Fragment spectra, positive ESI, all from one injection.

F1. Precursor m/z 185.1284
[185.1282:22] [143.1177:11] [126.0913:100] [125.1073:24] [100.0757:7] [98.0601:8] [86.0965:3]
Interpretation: Ion formula C9H17N2O2+; adduct and structure open. Likely class: Pyrrolidines. Observed at 35 s.
Fragment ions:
  185.1282 precursor
  143.1177 C7H15N2O+ (loss of C2H2O)
  126.0913 C7H12NO+ (loss of C2H5NO)
  125.1073 C7H13N2+ (loss of C2H4O2)
  100.0757 C5H10NO+ (loss of C4H7NO)
  98.0601 C5H8NO+ (loss of C4H9NO)

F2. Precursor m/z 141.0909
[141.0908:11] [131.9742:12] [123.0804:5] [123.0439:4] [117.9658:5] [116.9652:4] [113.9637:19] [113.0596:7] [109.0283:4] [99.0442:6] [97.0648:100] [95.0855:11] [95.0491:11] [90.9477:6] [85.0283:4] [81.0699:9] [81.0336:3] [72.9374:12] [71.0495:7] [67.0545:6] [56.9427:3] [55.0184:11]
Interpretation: Ion formula C8H13O2+; adduct and structure open. Observed at 36 s.
Fragment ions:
  141.0908 precursor
  123.0804 C8H11O+ (loss of H2O)
  113.0596 C6H9O2+ (loss of C2H4)
  99.0442 C5H7O2+ (loss of C3H6)
  97.0648 C6H9O+ (loss of C2H4O)
  95.0855 C7H11+ (loss of CH2O2)
  95.0491 C6H7O+ (loss of C2H6O)
  81.0699 C6H9+ (loss of C2H4O2)
  71.0495 C4H7O+ (loss of C4H6O)
  67.0545 C5H7+ (loss of C3H6O2)
  55.0184 C3H3O+ (loss of C5H10O)

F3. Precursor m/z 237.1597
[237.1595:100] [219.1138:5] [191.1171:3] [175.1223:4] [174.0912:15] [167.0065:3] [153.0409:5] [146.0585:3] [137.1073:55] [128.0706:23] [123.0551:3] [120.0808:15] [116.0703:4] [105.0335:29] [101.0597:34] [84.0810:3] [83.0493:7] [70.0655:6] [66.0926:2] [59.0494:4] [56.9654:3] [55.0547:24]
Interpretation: Ion formula C13H21N2O2+; adduct and structure open. Observed at 38 s.
Fragment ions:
  237.1595 precursor
  191.1171 C11H15N2O+ (loss of C2H6O)
  175.1223 C11H15N2+ (loss of C2H6O2)
  174.0912 C11H12NO+ (loss of C2H9NO)
  137.1073 C8H13N2+
  128.0706 C6H10NO2+
  123.0551 C6H7N2O+
  120.0808 C8H10N+
  116.0703 C5H10NO2+
  105.0335 C7H5O+
  101.0597 C5H9O2+
  84.0810 C5H10N+
  83.0493 C5H7O+
  70.0655 C4H8N+
  59.0494 C3H7O+
  55.0547 C4H7+

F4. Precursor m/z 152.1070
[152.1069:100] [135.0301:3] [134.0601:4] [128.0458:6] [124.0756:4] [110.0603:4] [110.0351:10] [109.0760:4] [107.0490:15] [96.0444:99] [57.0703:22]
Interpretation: Ion formula C9H14NO+; adduct and structure open. Observed at 39 s.
Fragment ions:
  152.1069 precursor
  107.0490 C7H7O+ (loss of C2H7N)
  96.0444 C5H6NO+ (loss of C4H8)
  57.0703 C4H9+ (loss of C5H5NO)

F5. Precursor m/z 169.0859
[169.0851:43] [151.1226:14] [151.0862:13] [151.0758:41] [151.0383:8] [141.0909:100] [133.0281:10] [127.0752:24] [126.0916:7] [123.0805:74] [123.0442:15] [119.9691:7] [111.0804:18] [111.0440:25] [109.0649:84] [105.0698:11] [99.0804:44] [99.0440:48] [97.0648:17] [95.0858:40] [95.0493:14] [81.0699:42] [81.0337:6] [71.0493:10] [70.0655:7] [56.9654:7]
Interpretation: Ion formula C9H13O3+; adduct and structure open. Observed at 40 s.
Fragment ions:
  169.0851 precursor
  151.0758 C9H11O2+ (loss of H2O)
  141.0909 C8H13O2+ (loss of CO)
  127.0752 C7H11O2+ (loss of C2H2O)
  123.0805 C8H11O+ (loss of CH2O2)
  123.0442 C7H7O2+ (loss of C2H6O)
  111.0804 C7H11O+ (loss of C2H2O2)
  111.0440 C6H7O2+ (loss of C3H6O)
  109.0649 C7H9O+ (loss of C2H4O2)
  105.0698 C8H9+ (loss of CH2O2 + H2O)
  99.0804 C6H11O+ (loss of C3H2O2)
  99.0440 C5H7O2+ (loss of C4H6O)
  97.0648 C6H9O+ (loss of C3H4O2)
  95.0858 C7H11+ (loss of C2H2O3)
  95.0493 C6H7O+ (loss of C3H6O2)
  81.0699 C6H9+ (loss of C3H4O3)
  81.0337 C5H5O+ (loss of C4H8O2)
  71.0493 C4H7O+ (loss of C5H6O2)
Chance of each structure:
  4,7-dioxononanoic acid, CCC(=O)CCC(=O)CCC(=O)O as [M+H-H2O]+ 7%
  Epoxyoxophorone, CC1(C)CC(=O)C2OC2(C)C1=O as [M+H]+ 4%
  none of these 89%

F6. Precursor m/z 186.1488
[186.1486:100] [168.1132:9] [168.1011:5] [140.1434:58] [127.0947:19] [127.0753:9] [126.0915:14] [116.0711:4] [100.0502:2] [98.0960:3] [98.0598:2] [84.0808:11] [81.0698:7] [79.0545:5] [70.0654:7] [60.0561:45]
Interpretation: Likely formula C10H19NO2 ([M+H]+, ion C10H20NO2+). Likely class: Carboxylic acids and derivatives. Observed at 43 s.
Fragment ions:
  186.1486 precursor
  140.1434 C9H18N+ (loss of CH2O2)
  127.0753 C7H11O2+ (loss of C3H9N)
  126.0915 C7H12NO+ (loss of C3H8O)
  116.0711 C5H10NO2+ (loss of C5H10)
  98.0960 C6H12N+ (loss of C4H8O2)
  84.0808 C5H10N+
  81.0698 C6H9+
  79.0545 C6H7+
  70.0654 C4H8N+
Chance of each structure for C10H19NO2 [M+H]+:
  1-pentylpyrrolidine-2-carboxylic acid, CCCCCN1CCCC1C(=O)O 22%
  CCC=CCCCNC(C)C(=O)O 10%
  1-(3-methylbutyl)pyrrolidine-2-carboxylic acid, CC(C)CCN1CCCC1C(=O)O 4%
  none of these 64%

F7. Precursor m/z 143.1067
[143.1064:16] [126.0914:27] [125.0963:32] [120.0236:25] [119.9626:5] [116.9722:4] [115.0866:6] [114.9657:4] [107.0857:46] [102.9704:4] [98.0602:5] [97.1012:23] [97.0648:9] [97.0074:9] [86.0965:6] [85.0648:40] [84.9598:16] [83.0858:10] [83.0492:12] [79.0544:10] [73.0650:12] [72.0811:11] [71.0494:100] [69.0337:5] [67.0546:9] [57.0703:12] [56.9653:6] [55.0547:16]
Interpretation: Likely formula C8H14O2 ([M+H]+, ion C8H15O2+). Observed at 45 s.
Fragment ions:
  143.1064 precursor
  125.0963 C8H13O+ (loss of H2O)
  107.0857 C8H11+ (loss of 2 H2O)
  97.1012 C7H13+ (loss of CH2O2)
  97.0648 C6H9O+ (loss of C2H6O)
  85.0648 C5H9O+ (loss of C3H6O)
  83.0858 C6H11+ (loss of C2H4O2)
  83.0492 C5H7O+ (loss of C3H8O)
  79.0544 C6H7+ (loss of C2H8O2)
  73.0650 C4H9O+ (loss of C4H6O)
  71.0494 C4H7O+ (loss of C4H8O)
  69.0337 C4H5O+ (loss of C4H10O)
  67.0546 C5H7+ (loss of C3H8O2)
  57.0703 C4H9+ (loss of C4H6O2)
  55.0547 C4H7+ (loss of C4H8O2)

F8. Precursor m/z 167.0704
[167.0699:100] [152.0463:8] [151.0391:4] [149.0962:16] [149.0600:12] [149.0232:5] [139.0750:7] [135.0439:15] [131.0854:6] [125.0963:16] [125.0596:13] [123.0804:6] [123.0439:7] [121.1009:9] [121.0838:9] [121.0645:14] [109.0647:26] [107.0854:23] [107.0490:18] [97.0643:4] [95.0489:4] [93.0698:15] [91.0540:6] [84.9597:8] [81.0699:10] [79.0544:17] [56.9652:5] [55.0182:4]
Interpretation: Ion formula C9H11O3+; adduct and structure open. Observed at 45 s.
Fragment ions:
  167.0699 precursor
  152.0463 C8H8O3+•
  151.0391 C8H7O3+ (loss of CH4)
  149.0600 C9H9O2+ (loss of H2O)
  139.0750 C8H11O2+ (loss of CO)
  135.0439 C8H7O2+ (loss of CH4O)
  125.0596 C7H9O2+ (loss of C2H2O)
  123.0804 C8H11O+ (loss of CO2)
  123.0439 C7H7O2+ (loss of C2H4O)
  121.0645 C8H9O+ (loss of CH2O2)
  109.0647 C7H9O+ (loss of C2H2O2)
  107.0490 C7H7O+ (loss of C2H4O2)
  97.0643 C6H9O+ (loss of C3H2O2)
  95.0489 C6H7O+ (loss of C3H4O2)
  93.0698 C7H9+ (loss of C2H2O3)
  91.0540 C7H7+ (loss of C2H4O3)
  81.0699 C6H9+ (loss of C3H2O3)
  79.0544 C6H7+ (loss of C3H4O3)
  55.0182 C3H3O+

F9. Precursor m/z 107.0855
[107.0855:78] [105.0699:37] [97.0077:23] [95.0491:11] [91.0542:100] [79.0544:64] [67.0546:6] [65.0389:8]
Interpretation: Ion formula C8H11+; adduct and structure open. Observed at 46 s.
Fragment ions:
  107.0855 precursor
  91.0542 C7H7+ (loss of CH4)
  79.0544 C6H7+ (loss of C2H4)
  67.0546 C5H7+ (loss of C3H4)
  65.0389 C5H5+ (loss of C3H6)

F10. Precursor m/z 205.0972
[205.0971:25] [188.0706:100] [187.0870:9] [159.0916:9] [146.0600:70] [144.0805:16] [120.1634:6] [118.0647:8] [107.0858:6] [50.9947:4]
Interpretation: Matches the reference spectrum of Tryptophan. Formula C11H12N2O2, ion [M+H]+, structure NC(Cc1c[nH]c2ccccc12)C(=O)O. The isomer O=C(O)CNCc1c[nH]c2ccccc12 fits about as well. Observed at 49 s.
Fragment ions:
  205.0971 precursor
  188.0706 C11H10NO2+ (loss of NH3)
  159.0916 C10H11N2+ (loss of CH2O2)
  146.0600 C9H8NO+ (loss of C2H5NO)
  144.0805 C10H10N+ (loss of CH3NO2)
  118.0647 C8H8N+ (loss of C3H5NO2)

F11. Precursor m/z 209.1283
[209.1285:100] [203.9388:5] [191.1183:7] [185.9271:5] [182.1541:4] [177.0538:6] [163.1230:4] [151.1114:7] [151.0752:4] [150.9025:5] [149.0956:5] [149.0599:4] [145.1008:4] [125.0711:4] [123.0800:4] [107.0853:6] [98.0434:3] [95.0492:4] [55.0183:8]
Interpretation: Ion formula C11H17N2O2+; adduct and structure open. Observed at 49 s.
Fragment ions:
  209.1285 precursor
  191.1183 C11H15N2O+ (loss of H2O)
  163.1230 C10H15N2+ (loss of CH2O2)
  151.1114 C10H15O+ (loss of CH2N2O)
  151.0752 C9H11O2+ (loss of C2H6N2)
  149.0956 C10H13O+ (loss of CH4N2O)
  149.0599 C9H9O2+ (loss of C2H8N2)
  125.0711 C6H9N2O+ (loss of C5H8O)
  123.0800 C8H11O+ (loss of C3H6N2O)
  107.0853 C8H11+
  95.0492 C6H7O+
  55.0183 C3H3O+

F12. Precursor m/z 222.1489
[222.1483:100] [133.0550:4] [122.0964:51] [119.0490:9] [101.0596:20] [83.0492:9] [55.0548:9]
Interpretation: Ion formula C13H20NO2+; adduct and structure open. Observed at 56 s.
Fragment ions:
  222.1483 precursor
  122.0964 C8H12N+
  119.0490 C8H7O+
  101.0596 C5H9O2+
  83.0492 C5H7O+
  55.0548 C4H7+
Chance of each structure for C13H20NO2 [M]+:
  Cc1cc(C)[n+](CCCCC(=O)O)c(C)c1 (in silico) 14%
  none of these 86%

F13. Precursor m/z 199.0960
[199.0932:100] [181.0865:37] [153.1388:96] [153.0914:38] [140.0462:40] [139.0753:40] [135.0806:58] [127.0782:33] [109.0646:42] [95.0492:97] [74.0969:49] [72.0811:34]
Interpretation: Ion formula C10H15O4+; adduct and structure open. Observed at 59 s.
Fragment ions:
  181.0865 C10H13O3+ (loss of H2O)
  153.0914 C9H13O2+ (loss of CH2O2)
  140.0462 C7H8O3+•
  139.0753 C8H11O2+ (loss of C2H4O2)
  135.0806 C9H11O+ (loss of CH2O2 + H2O)
  109.0646 C7H9O+ (loss of C3H6O3)
  95.0492 C6H7O+
Chance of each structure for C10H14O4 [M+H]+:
  CC1OC(=O)C2=C(O)CCCC2C1O 17%
  2-(3-carboxy-2-hydroxypropyl)-3-methyl-2-cyclopentenone, CC1=C(CC(O)CC(=O)O)C(=O)CC1 7%
  Jatamanin d, C=C1C2OC(O)C3C1CC(O)C3(C)O2 6%
  none of these 70%

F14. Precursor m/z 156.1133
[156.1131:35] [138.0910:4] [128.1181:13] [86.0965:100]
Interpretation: Likely formula C7H13N3O ([M+H]+, ion C7H14N3O+). Observed at 60 s.
Fragment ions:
  156.1131 precursor
  128.1181 C6H14N3+ (loss of CO)
  86.0965 C5H12N+ (loss of C2H2N2O)
Chance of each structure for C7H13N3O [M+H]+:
  2-amino-4-butyl-1,4-dihydroimidazol-5-one, CCCCC1N=C(N)NC1=O 15%
  2-amino-4,4-diethyl-1H-imidazol-5-one, CCC1(CC)N=C(N)NC1=O 10%
  2-amino-4-(2-methylpropyl)-1,4-dihydroimidazol-5-one, CC(C)CC1N=C(N)NC1=O 5%
  none of these 70%

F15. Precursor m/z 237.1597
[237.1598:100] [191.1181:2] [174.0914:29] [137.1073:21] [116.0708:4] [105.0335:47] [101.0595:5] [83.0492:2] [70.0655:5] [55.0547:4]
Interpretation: Ion formula C13H21N2O2+; adduct and structure open. Observed at 61 s.
Fragment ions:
  237.1598 precursor
  174.0914 C11H12NO+ (loss of C2H9NO)
  137.1073 C8H13N2+
  116.0708 C5H10NO2+
  105.0335 C7H5O+
  101.0595 C5H9O2+
  70.0655 C4H8N+
  55.0547 C4H7+

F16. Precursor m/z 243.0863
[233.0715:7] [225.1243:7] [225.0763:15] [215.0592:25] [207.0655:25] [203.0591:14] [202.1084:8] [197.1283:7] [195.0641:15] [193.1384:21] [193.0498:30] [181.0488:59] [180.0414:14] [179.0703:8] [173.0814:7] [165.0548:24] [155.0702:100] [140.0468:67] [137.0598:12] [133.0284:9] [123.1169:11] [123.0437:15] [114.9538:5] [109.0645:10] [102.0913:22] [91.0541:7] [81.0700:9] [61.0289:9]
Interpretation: Likely formula C11H14O6 ([M+H]+, ion C11H15O6+). Observed at 61 s.
Fragment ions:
  225.0763 C11H13O5+ (loss of H2O)
  207.0655 C11H11O4+ (loss of 2 H2O)
  193.0498 C10H9O4+ (loss of CH6O2)
  181.0488 C9H9O4+ (loss of C2H6O2)
  180.0414 C9H8O4+•
  179.0703 C10H11O3+ (loss of CH2O2 + H2O)
  173.0814 C8H13O4+ (loss of C3H2O2)
  165.0548 C9H9O3+ (loss of C2H6O3)
  155.0702 C8H11O3+ (loss of C3H4O3)
  140.0468 C7H8O3+•
  137.0598 C8H9O2+
  133.0284 C8H5O2+
  123.0437 C7H7O2+
  109.0645 C7H9O+
  91.0541 C7H7+
  81.0700 C6H9+
  61.0289 C2H5O2+
Chance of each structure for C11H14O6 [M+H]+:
  2,3-dihydroxy-1-(4-hydroxy-3,5-dimethoxyphenyl)propan-1-one, COc1cc(C(=O)C(O)CO)cc(OC)c1O 48%
  methyl 2-hydroxy-2-(4-hydroxy-3,5-dimethoxyphenyl)acetate, COC(=O)C(O)c1cc(OC)c(O)c(OC)c1 4%
  none of these 48%

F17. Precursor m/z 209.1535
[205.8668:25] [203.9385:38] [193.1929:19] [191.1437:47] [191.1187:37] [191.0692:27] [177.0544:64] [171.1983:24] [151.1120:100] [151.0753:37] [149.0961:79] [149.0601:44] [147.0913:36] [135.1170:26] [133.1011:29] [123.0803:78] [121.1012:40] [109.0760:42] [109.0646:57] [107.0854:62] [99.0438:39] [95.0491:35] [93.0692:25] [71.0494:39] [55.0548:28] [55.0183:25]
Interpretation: Ion formula C13H21O2+; adduct and structure open. Observed at 61 s.
Fragment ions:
  191.1437 C13H19O+ (loss of H2O)
  151.1120 C10H15O+ (loss of C3H6O)
  151.0753 C9H11O2+ (loss of C4H10)
  149.0961 C10H13O+ (loss of C3H8O)
  135.1170 C10H15+ (loss of C3H6O2)
  133.1011 C10H13+ (loss of C3H8O2)
  123.0803 C8H11O+ (loss of C5H10O)
  109.0646 C7H9O+
  107.0854 C8H11+
  99.0438 C5H7O2+
  95.0491 C6H7O+
  93.0692 C7H9+
  71.0494 C4H7O+
  55.0548 C4H7+
  55.0183 C3H3O+
Chance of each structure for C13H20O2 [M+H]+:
  CC(=O)C=CC12OC1(C)CCCC2(C)C 46%
  hydroxy-beta-ionone, CC(=O)C=CC1=C(C)CC(O)CC1(C)C 8%
  3,3,5-trimethyl-4-[(E)-3-oxobut-1-enyl]cyclohexan-1-one, CC(=O)C=CC1C(C)CC(=O)CC1(C)C 4%
  none of these 42%

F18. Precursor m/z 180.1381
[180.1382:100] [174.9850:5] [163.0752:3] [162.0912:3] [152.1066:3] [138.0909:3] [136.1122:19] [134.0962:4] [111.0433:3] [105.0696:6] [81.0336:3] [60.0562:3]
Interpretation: Ion formula C11H18NO+; adduct and structure open. Observed at 64 s.
Fragment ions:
  180.1382 precursor
  152.1066 C9H14NO+ (loss of C2H4)
  138.0909 C8H12NO+ (loss of C3H6)
  136.1122 C9H14N+ (loss of C2H4O)
  134.0962 C9H12N+ (loss of C2H6O)
  105.0696 C8H9+ (loss of C3H9NO)
  81.0336 C5H5O+ (loss of C6H13N)

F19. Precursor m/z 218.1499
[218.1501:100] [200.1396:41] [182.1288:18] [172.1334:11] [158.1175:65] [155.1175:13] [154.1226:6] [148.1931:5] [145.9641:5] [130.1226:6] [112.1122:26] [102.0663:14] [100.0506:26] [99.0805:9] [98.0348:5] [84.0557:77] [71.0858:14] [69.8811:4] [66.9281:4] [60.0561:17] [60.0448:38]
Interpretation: Ion formula C9H20N3O3+; adduct and structure open. Observed at 65 s.
Fragment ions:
  218.1501 precursor
  200.1396 C9H18N3O2+ (loss of H2O)
  182.1288 C9H16N3O+ (loss of 2 H2O)
  158.1175 C8H16NO2+ (loss of CH4N2O)
  155.1175 C8H15N2O+ (loss of CH5NO2)
  130.1226 C7H16NO+ (loss of C2H4N2O2)
  112.1122 C7H14N+
  102.0663 C3H8N3O+
  100.0506 C3H6N3O+
  99.0805 C6H11O+
  98.0348 C3H4N3O+
  84.0557 C3H6N3+
  71.0858 C5H11+
  60.0448 C2H6NO+

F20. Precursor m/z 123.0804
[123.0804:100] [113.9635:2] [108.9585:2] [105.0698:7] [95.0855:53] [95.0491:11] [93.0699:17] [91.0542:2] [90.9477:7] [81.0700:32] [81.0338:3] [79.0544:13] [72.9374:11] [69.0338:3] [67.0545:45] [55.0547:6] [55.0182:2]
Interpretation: Ion formula C8H11O+; adduct and structure open. Observed at 69 s.
Fragment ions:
  123.0804 precursor
  105.0698 C8H9+ (loss of H2O)
  95.0855 C7H11+ (loss of CO)
  95.0491 C6H7O+ (loss of C2H4)
  93.0699 C7H9+ (loss of CH2O)
  81.0700 C6H9+ (loss of C2H2O)
  81.0338 C5H5O+ (loss of C3H6)
  79.0544 C6H7+ (loss of C2H4O)
  69.0338 C4H5O+ (loss of C4H6)
  67.0545 C5H7+ (loss of C3H4O)
  55.0547 C4H7+ (loss of C4H4O)

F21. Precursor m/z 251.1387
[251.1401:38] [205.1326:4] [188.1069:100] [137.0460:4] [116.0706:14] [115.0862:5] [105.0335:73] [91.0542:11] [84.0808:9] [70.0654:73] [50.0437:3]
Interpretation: Likely formula C13H18N2O3 ([M+H]+, ion C13H19N2O3+). Observed at 70 s.
Fragment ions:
  251.1401 precursor
  205.1326 C12H17N2O+ (loss of CH2O2)
  188.1069 C12H14NO+ (loss of CH5NO2)
  116.0706 C5H10NO2+
  115.0862 C5H11N2O+
  105.0335 C7H5O+
  91.0542 C7H7+
  84.0808 C5H10N+
  70.0654 C4H8N+
Chance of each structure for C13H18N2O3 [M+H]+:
  2-amino-5-[(2-phenylacetyl)amino]pentanoic acid, NC(CCCNC(=O)Cc1ccccc1)C(=O)O (in silico) 14%
  2-amino-6-(phenylformamido)hexanoic acid, NC(CCCCNC(=O)c1ccccc1)C(=O)O 13%
  none of these 73%

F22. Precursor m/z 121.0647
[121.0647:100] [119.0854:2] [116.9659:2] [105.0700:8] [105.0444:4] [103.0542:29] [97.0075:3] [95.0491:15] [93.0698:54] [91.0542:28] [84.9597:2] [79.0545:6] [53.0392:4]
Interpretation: Ion formula C8H9O+; adduct and structure open. Observed at 71 s.
Fragment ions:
  121.0647 precursor
  103.0542 C8H7+ (loss of H2O)
  95.0491 C6H7O+ (loss of C2H2)
  93.0698 C7H9+ (loss of CO)
  91.0542 C7H7+ (loss of CH2O)
  79.0545 C6H7+ (loss of C2H2O)
  53.0392 C4H5+ (loss of C4H4O)

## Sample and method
Source given for the study: environmental samples
Acquired on: Q Exactive
Sample: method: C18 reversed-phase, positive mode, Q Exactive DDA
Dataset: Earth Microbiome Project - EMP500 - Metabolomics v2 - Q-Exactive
